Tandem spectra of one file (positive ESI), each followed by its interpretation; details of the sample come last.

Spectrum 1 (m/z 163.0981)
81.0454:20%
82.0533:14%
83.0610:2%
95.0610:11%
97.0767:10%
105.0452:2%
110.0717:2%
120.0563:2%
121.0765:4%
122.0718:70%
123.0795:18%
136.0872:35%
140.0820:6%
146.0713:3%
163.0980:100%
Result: The ion is C8H11N4+. Confidence 1.00. It comes off at 773 s.
Peak assignments: 81.0454: C4H5N2+ (loss of C4H6N2); 95.0610: C5H7N2+ (loss of C3H4N2); 97.0767: C5H9N2+ (loss of C3H2N2); 121.0765: C7H9N2+ (loss of CH2N2); 122.0718: C6H8N3+ (loss of C2H3N); 123.0795: C6H9N3+•; 136.0872: C7H10N3+ (loss of HCN); 146.0713: C8H8N3+ (loss of NH3); 163.0980: C8H11N4+ precursor

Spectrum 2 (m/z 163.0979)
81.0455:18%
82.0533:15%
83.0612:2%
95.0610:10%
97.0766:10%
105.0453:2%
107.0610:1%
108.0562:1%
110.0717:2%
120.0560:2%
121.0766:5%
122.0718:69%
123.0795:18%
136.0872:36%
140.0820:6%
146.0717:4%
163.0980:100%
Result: The ion is C8H11N4+. Confidence 1.00. It comes off at 785 s.
Peak assignments: 81.0455: C4H5N2+ (loss of C4H6N2); 95.0610: C5H7N2+ (loss of C3H4N2); 97.0766: C5H9N2+ (loss of C3H2N2); 121.0766: C7H9N2+ (loss of CH2N2); 122.0718: C6H8N3+ (loss of C2H3N); 123.0795: C6H9N3+•; 136.0872: C7H10N3+ (loss of HCN); 146.0717: C8H8N3+ (loss of NH3); 163.0980: C8H11N4+ precursor

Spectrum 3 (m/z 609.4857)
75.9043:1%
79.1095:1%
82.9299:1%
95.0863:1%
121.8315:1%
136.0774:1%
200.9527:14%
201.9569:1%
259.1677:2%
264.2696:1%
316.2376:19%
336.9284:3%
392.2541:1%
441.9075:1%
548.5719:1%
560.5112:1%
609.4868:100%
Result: The ion is C38H66NaO4+. Likely class: Fatty Acyls. Another ion of the same compound would help confirm this. Confidence 0.97. It comes off at 788 s.
Peak assignments: 95.0863: C7H11+; 259.1677: C15H24NaO2+; 609.4868: C38H66NaO4+ precursor

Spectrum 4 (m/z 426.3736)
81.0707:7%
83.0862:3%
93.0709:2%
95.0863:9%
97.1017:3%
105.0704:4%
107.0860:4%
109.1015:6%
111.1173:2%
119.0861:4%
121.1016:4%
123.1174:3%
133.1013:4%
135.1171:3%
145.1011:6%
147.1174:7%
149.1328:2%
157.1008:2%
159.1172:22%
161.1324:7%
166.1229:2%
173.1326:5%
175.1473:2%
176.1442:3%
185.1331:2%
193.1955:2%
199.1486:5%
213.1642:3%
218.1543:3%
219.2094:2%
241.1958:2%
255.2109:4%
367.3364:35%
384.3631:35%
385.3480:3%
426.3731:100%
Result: Tentative composition C29H48NO+. Likely class: Steroids and steroid derivatives. Confidence 0.76. It comes off at 777 s.
Peak assignments: 81.0707: C6H9+; 83.0862: C6H11+; 93.0709: C7H9+; 95.0863: C7H11+; 97.1017: C7H13+; 105.0704: C8H9+; 107.0860: C8H11+; 109.1015: C8H13+; 111.1173: C8H15+; 119.0861: C9H11+; 121.1016: C9H13+; 123.1174: C9H15+; 133.1013: C10H13+; 135.1171: C10H15+; 145.1011: C11H13+; 147.1174: C11H15+; 149.1328: C11H17+; 157.1008: C12H13+; 159.1172: C12H15+; 161.1324: C12H17+; 166.1229: C10H16NO+; 173.1326: C13H17+; 176.1442: C12H18N+; 185.1331: C14H17+; 193.1955: C14H25+; 199.1486: C15H19+; 213.1642: C16H21+; 218.1543: C14H20NO+; 241.1958: C18H25+; 255.2109: C19H27+; 367.3364: C27H43+ (loss of C2H5NO); 384.3631: C27H46N+ (loss of C2H2O); 385.3480: C27H45O+ (loss of C2H3N); 426.3731: C29H48NO+ precursor
Candidates, with the chance of each: 7% CC(=O)NC1CCC2(C)C(=CC=C3C2CCC2(C)C3CCC2C(C)CCCC(C)C)C1 as [M+H]+; 4% CC(=O)NC1CC2C3CCC(C(C)CCCC(C)C)C3(C)CCC2C2(C)CCC(O)CC12O as [M+H-2H2O]+; 89% something else

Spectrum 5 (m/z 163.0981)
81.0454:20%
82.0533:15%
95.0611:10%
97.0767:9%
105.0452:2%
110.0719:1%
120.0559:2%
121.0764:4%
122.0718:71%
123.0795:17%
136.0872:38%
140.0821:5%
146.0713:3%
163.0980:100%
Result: The ion is C8H11N4+. Confidence 1.00. It comes off at 767 s.
Peak assignments: 81.0454: C4H5N2+ (loss of C4H6N2); 95.0611: C5H7N2+ (loss of C3H4N2); 97.0767: C5H9N2+ (loss of C3H2N2); 121.0764: C7H9N2+ (loss of CH2N2); 122.0718: C6H8N3+ (loss of C2H3N); 123.0795: C6H9N3+•; 136.0872: C7H10N3+ (loss of HCN); 146.0713: C8H8N3+ (loss of NH3); 163.0980: C8H11N4+ precursor

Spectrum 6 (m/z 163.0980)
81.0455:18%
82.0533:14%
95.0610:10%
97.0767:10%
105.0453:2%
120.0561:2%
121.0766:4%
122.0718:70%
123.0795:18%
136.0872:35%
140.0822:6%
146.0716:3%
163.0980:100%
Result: The ion is C8H11N4+. Confidence 1.00. It comes off at 779 s.
Peak assignments: 81.0455: C4H5N2+ (loss of C4H6N2); 95.0610: C5H7N2+ (loss of C3H4N2); 97.0767: C5H9N2+ (loss of C3H2N2); 121.0766: C7H9N2+ (loss of CH2N2); 122.0718: C6H8N3+ (loss of C2H3N); 123.0795: C6H9N3+•; 136.0872: C7H10N3+ (loss of HCN); 146.0716: C8H8N3+ (loss of NH3); 163.0980: C8H11N4+ precursor

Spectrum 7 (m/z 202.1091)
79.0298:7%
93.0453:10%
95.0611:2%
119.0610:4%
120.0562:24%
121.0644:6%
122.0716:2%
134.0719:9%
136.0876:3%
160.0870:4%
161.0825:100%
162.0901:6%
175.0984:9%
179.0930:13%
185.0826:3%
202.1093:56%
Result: The ion is C10H12N5+. Confidence 0.99. It comes off at 782 s.
Peak assignments: 79.0298: C4H3N2+; 93.0453: C5H5N2+; 120.0562: C6H6N3+ (loss of C4H6N2); 134.0719: C7H8N3+ (loss of C3H4N2); 161.0825: C8H9N4+ (loss of C2H3N); 175.0984: C9H11N4+ (loss of HCN); 202.1093: C10H12N5+ precursor

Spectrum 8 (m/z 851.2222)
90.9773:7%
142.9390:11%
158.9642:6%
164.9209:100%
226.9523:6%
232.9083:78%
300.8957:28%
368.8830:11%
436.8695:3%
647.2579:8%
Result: Unassigned. It comes off at 774 s.

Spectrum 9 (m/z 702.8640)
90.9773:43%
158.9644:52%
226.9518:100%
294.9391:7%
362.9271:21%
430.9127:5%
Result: No annotation. It comes off at 766 s.

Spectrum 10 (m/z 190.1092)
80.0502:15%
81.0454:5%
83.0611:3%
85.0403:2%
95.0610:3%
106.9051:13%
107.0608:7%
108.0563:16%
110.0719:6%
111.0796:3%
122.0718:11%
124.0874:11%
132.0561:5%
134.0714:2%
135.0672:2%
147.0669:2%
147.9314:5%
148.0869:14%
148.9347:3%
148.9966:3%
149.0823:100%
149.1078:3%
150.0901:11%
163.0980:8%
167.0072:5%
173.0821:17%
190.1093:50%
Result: The ion is C9H12N5+. Confidence 0.99. It comes off at 772 s.
Peak assignments: 80.0502: C5H6N+; 81.0454: C4H5N2+; 107.0608: C6H7N2+ (loss of C3H5N3); 108.0563: C5H6N3+ (loss of C4H6N2); 110.0719: C5H8N3+ (loss of C4H4N2); 122.0718: C6H8N3+ (loss of C3H4N2); 124.0874: C6H10N3+ (loss of C3H2N2); 132.0561: C7H6N3+ (loss of C2H6N2); 148.0869: C8H10N3+ (loss of CH2N2); 149.0823: C7H9N4+ (loss of C2H3N); 150.0901: C7H10N4+•; 163.0980: C8H11N4+ (loss of HCN); 173.0821: C9H9N4+ (loss of NH3); 190.1093: C9H12N5+ precursor

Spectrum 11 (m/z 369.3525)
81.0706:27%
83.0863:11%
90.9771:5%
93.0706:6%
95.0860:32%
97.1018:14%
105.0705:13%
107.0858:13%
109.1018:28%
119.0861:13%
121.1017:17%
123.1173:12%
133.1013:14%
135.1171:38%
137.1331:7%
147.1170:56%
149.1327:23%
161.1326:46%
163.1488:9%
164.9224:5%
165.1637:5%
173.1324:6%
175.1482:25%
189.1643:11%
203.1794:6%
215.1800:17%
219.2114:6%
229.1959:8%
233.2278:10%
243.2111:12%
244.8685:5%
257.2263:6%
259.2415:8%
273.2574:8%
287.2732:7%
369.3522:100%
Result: The ion is C27H45+. Likely class: Steroids and steroid derivatives. Confidence 1.00. It comes off at 768 s.
Peak assignments: 81.0706: C6H9+; 83.0863: C6H11+; 93.0706: C7H9+; 95.0860: C7H11+; 97.1018: C7H13+; 105.0705: C8H9+; 107.0858: C8H11+; 109.1018: C8H13+; 119.0861: C9H11+; 121.1017: C9H13+; 123.1173: C9H15+; 133.1013: C10H13+; 135.1171: C10H15+; 137.1331: C10H17+; 147.1170: C11H15+; 149.1327: C11H17+; 161.1326: C12H17+; 163.1488: C12H19+; 165.1637: C12H21+; 173.1324: C13H17+; 175.1482: C13H19+; 189.1643: C14H21+; 203.1794: C15H23+; 215.1800: C16H23+; 219.2114: C16H27+; 229.1959: C17H25+; 233.2278: C17H29+; 243.2111: C18H27+; 257.2263: C19H29+; 259.2415: C19H31+; 273.2574: C20H33+ (loss of C7H12); 287.2732: C21H35+ (loss of C6H10); 369.3522: C27H45+ precursor

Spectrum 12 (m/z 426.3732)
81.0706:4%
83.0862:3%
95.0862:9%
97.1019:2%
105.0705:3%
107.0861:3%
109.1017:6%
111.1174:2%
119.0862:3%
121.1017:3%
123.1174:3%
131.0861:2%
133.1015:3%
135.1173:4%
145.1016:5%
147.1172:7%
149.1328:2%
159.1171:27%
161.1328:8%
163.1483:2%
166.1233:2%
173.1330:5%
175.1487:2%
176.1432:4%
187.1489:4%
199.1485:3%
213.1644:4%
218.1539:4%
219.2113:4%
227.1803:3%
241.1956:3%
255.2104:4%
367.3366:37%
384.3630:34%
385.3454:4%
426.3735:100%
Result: Tentative composition C29H48NO+. Likely class: Steroids and steroid derivatives. Confidence 0.76. It comes off at 765 s.
Peak assignments: 81.0706: C6H9+; 83.0862: C6H11+; 95.0862: C7H11+; 97.1019: C7H13+; 105.0705: C8H9+; 107.0861: C8H11+; 109.1017: C8H13+; 111.1174: C8H15+; 119.0862: C9H11+; 121.1017: C9H13+; 123.1174: C9H15+; 131.0861: C10H11+; 133.1015: C10H13+; 135.1173: C10H15+; 145.1016: C11H13+; 147.1172: C11H15+; 149.1328: C11H17+; 159.1171: C12H15+; 161.1328: C12H17+; 163.1483: C12H19+; 166.1233: C10H16NO+; 173.1330: C13H17+; 175.1487: C13H19+; 176.1432: C12H18N+; 187.1489: C14H19+; 199.1485: C15H19+; 213.1644: C16H21+; 218.1539: C14H20NO+; 219.2113: C16H27+; 227.1803: C17H23+; 241.1956: C18H25+; 255.2104: C19H27+; 367.3366: C27H43+ (loss of C2H5NO); 384.3630: C27H46N+ (loss of C2H2O); 426.3735: C29H48NO+ precursor
Candidates, with the chance of each: 7% CC(=O)NC1CCC2(C)C(=CC=C3C2CCC2(C)C3CCC2C(C)CCCC(C)C)C1 as [M+H]+; 4% CC(=O)NC1CC2C3CCC(C(C)CCCC(C)C)C3(C)CCC2C2(C)CCC(O)CC12O as [M+H-2H2O]+; 89% something else

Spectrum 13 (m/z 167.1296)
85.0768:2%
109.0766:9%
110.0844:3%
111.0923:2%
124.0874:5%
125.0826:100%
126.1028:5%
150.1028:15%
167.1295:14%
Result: The ion is C8H15N4+. Confidence 1.00. It comes off at 786 s.
Peak assignments: 109.0766: C6H9N2+ (loss of C2H6N2); 124.0874: C6H10N3+ (loss of C2H5N); 125.0826: C5H9N4+ (loss of C3H6); 126.1028: C6H12N3+ (loss of C2H3N); 150.1028: C8H12N3+ (loss of NH3); 167.1295: C8H15N4+ precursor

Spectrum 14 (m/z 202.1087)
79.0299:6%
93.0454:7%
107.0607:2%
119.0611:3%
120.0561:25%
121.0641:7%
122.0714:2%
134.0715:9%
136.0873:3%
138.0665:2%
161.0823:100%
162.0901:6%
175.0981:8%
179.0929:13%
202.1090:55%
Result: The ion is C10H12N5+. Confidence 0.99. It comes off at 770 s.
Peak assignments: 79.0299: C4H3N2+; 93.0454: C5H5N2+; 120.0561: C6H6N3+ (loss of C4H6N2); 134.0715: C7H8N3+ (loss of C3H4N2); 161.0823: C8H9N4+ (loss of C2H3N); 175.0981: C9H11N4+ (loss of HCN); 202.1090: C10H12N5+ precursor

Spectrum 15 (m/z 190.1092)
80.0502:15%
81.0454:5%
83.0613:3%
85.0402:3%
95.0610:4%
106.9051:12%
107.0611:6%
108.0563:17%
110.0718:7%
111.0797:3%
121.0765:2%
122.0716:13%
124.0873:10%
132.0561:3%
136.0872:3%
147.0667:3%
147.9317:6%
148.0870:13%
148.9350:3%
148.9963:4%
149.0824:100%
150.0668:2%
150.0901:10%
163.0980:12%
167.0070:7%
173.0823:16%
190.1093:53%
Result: The ion is C9H12N5+. Confidence 0.99. It comes off at 781 s.
Peak assignments: 80.0502: C5H6N+; 81.0454: C4H5N2+; 95.0610: C5H7N2+ (loss of C4H5N3); 107.0611: C6H7N2+ (loss of C3H5N3); 108.0563: C5H6N3+ (loss of C4H6N2); 110.0718: C5H8N3+ (loss of C4H4N2); 122.0716: C6H8N3+ (loss of C3H4N2); 124.0873: C6H10N3+ (loss of C3H2N2); 148.0870: C8H10N3+ (loss of CH2N2); 149.0824: C7H9N4+ (loss of C2H3N); 163.0980: C8H11N4+ (loss of HCN); 173.0823: C9H9N4+ (loss of NH3); 190.1093: C9H12N5+ precursor

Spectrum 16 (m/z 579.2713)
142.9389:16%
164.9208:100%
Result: Unknown. It comes off at 764 s.

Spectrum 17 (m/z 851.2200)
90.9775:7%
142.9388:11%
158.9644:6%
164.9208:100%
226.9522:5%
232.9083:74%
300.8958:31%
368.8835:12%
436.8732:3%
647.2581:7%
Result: Not annotated. It comes off at 772 s.

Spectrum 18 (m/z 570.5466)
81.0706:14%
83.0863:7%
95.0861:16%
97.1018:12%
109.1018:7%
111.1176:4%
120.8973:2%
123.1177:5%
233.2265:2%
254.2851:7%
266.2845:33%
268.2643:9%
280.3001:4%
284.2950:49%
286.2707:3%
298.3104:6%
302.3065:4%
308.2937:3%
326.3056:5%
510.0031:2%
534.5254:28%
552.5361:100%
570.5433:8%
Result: Likely formula C35H71NO4 ([M+H]+, ion C35H72NO4+). Likely class: Sphingolipids. Confidence 0.99. It comes off at 780 s.
Peak assignments: 81.0706: C6H9+; 83.0863: C6H11+; 95.0861: C7H11+; 97.1018: C7H13+; 109.1018: C8H13+; 111.1176: C8H15+; 123.1177: C9H15+; 254.2851: C17H36N+; 266.2845: C18H36N+; 268.2643: C17H34NO+; 284.2950: C18H38NO+; 298.3104: C19H40NO+; 326.3056: C20H40NO2+; 534.5254: C35H68NO2+ (loss of 2 H2O); 552.5361: C35H70NO3+ (loss of H2O); 570.5433: C35H72NO4+ precursor

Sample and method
Source: Mus musculus
Instrument: Q Exactive
Preparation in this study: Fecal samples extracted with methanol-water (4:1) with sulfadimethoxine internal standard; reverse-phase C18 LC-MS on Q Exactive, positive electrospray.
Health: healthy
Extract: methanol-water (4:1)
Material: feces
Method: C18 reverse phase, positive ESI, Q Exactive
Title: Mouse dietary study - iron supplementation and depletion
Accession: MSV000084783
